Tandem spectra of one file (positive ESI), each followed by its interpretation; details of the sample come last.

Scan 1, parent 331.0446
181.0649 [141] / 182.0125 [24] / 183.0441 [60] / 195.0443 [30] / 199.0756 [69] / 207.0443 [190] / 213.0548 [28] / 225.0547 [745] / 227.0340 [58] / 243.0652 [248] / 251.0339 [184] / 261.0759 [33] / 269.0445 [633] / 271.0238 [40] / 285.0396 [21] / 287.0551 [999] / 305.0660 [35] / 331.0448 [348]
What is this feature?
Precursor ion composition C16H11O8+; no structure assigned. tR 2.1 min.
Peak assignments: 181.0649 C13H9O+ | 183.0441 C12H7O2+ | 199.0756 C13H11O2+ | 225.0547 C14H9O3+ | 227.0340 C13H7O4+ | 243.0652 C14H11O4+ | 269.0445 C15H9O5+ | 287.0551 C15H11O6+ | 331.0448 C16H11O8+ (precursor)

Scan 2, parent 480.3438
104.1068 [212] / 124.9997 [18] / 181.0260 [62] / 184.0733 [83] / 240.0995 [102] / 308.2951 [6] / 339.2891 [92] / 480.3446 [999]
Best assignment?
Ion C24H51NO6P+, likely [M+H]+ of C24H50NO6P; structure open. Likely class: Glycerophospholipids. tR 8.2 min.
Peak assignments: 104.1068 C5H14NO+ | 124.9997 C2H6O4P+ | 181.0260 C5H10O5P+ | 184.0733 C5H15NO4P+ | 240.0995 C8H19NO5P+ | 339.2891 C21H39O3+ | 480.3446 C24H51NO6P+ (precursor)

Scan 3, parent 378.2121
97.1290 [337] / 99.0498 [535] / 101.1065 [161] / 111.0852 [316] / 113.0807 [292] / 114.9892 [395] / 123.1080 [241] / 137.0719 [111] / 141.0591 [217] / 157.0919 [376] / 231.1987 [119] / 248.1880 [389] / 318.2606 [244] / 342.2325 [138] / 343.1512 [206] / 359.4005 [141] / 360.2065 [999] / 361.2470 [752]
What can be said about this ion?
Unknown. tR 11.3 min.

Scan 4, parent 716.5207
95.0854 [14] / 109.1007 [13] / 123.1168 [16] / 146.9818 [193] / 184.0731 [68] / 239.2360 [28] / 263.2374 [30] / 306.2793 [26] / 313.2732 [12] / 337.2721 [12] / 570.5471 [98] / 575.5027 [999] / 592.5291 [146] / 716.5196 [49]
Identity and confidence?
Composition C39H75NO8P+; not identified further. Likely class: Glycerophospholipids. tR 19.4 min.
Peak assignments: 184.0731 C5H15NO4P+ | 570.5471 C35H72NO4+ | 575.5027 C37H67O4+ | 592.5291 C37H70NO4+ | 716.5196 C39H75NO8P+ (precursor)

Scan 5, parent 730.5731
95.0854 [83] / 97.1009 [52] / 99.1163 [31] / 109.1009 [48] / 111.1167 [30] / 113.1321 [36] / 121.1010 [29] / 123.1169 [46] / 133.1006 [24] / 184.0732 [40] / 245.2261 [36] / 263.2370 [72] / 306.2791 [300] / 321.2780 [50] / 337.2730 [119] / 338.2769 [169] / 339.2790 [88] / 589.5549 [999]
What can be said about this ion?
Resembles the [M+H]+ spectrum of PE 40:2 (m/z 800.6164); the precursor differs by -C4H6O. So [M+H]+ of C41H80NO7P. The formula is firmer than the structure. tR 22.3 min.
Peak assignments: 95.0854 C7H11+ | 97.1009 C7H13+ | 109.1009 C8H13+ | 111.1167 C8H15+ | 121.1010 C9H13+ | 123.1169 C9H15+ | 133.1006 C10H13+ | 184.0732 C5H15NO4P+ | 245.2261 C18H29+ | 263.2370 C18H31O+ | 306.2791 C20H36NO+ | 337.2730 C21H37O3+ | 589.5549 C39H73O3+

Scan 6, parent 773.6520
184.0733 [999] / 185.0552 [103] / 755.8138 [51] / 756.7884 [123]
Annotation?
Ion C44H90N2O6P+, likely [M+H]+ of C44H89N2O6P; structure open. Likely class: Sphingolipids. tR 22.8 min.
Peak assignments: 184.0733 C5H15NO4P+

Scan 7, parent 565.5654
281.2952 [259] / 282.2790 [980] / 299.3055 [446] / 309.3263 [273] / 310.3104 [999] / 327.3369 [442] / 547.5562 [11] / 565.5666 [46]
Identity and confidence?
Composition C36H73N2O2+; not identified further. Likely class: Fatty Acyls. tR 22.9 min.
Peak assignments: 281.2952 C18H37N2+ | 282.2790 C18H36NO+ | 299.3055 C18H39N2O+ | 309.3263 C20H41N2+ | 310.3104 C20H40NO+ | 327.3369 C20H43N2O+ | 565.5666 C36H73N2O2+ (precursor)

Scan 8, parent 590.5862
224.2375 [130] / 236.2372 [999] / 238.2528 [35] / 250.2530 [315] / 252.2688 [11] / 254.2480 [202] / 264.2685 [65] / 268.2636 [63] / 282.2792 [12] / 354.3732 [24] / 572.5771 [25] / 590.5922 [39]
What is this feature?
Composition C39H76NO2+; not identified further. Likely class: Sphingolipids. tR 24.1 min.
Peak assignments: 224.2375 C15H30N+ | 236.2372 C16H30N+ | 250.2530 C17H32N+ | 254.2480 C16H32NO+ | 264.2685 C18H34N+ | 268.2636 C17H34NO+ | 590.5922 C39H76NO2+ (precursor)

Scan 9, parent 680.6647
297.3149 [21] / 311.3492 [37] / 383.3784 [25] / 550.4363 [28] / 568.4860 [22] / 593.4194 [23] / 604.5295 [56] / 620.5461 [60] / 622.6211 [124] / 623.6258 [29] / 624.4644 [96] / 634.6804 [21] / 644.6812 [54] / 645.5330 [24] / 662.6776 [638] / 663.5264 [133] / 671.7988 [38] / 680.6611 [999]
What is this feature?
Unassigned. tR 24.6 min.

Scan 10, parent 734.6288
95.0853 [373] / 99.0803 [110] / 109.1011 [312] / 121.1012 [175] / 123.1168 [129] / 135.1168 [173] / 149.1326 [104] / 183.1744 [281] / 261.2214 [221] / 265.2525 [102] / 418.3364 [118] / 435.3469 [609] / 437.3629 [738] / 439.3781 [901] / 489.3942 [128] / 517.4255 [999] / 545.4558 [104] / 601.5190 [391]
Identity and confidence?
[M+NH4]+ of TG 42:3, C45H80O6 (rule-based lipid annotation). tR 24.9 min.
Peak assignments: 95.0853 C7H11+ | 99.0803 C6H11O+ | 109.1011 C8H13+ | 121.1012 C9H13+ | 123.1168 C9H15+ | 135.1168 C10H15+ | 149.1326 C11H17+ | 183.1744 C12H23O+ | 261.2214 C18H29O+ | 265.2525 C18H33O+ | 435.3469 C27H47O4+ | 437.3629 C27H49O4+ | 439.3781 C27H51O4+ | 489.3942 C31H53O4+ | 517.4255 C33H57O4+ | 545.4558 C35H61O4+ | 601.5190 C39H69O4+

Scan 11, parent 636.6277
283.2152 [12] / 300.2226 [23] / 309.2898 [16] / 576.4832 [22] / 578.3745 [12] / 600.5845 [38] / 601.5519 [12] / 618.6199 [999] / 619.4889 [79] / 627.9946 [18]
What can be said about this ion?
[M+H]+ of Cer 41:1;O2, C41H81NO3. tR 24.9 min.
Peak assignments: 618.6199 C41H80NO2+

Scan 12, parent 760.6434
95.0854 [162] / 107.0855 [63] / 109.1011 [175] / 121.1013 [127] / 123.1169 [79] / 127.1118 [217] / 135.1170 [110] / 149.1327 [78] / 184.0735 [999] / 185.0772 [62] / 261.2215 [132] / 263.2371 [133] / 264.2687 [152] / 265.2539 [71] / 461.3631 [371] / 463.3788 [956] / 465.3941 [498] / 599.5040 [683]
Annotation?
triacylglycerol; TG 44:4; C47H82O6; [M+NH4]+. tR 24.9 min.
Peak assignments: 95.0854 C7H11+ | 107.0855 C8H11+ | 109.1011 C8H13+ | 121.1013 C9H13+ | 123.1169 C9H15+ | 127.1118 C8H15O+ | 135.1170 C10H15+ | 149.1327 C11H17+ | 261.2215 C18H29O+ | 263.2371 C18H31O+ | 264.2687 C18H34N+ | 461.3631 C29H49O4+ | 463.3788 C29H51O4+ | 465.3941 C29H53O4+ | 599.5040 C39H67O4+

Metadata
Species: Homo sapiens
Acquired on: LTQ Velos ETD
Study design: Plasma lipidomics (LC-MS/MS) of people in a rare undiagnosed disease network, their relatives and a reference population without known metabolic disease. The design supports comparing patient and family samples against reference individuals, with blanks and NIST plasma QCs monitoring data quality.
Method: LC-MS/MS lipidomics positive mode
Material: blood plasma
Clinical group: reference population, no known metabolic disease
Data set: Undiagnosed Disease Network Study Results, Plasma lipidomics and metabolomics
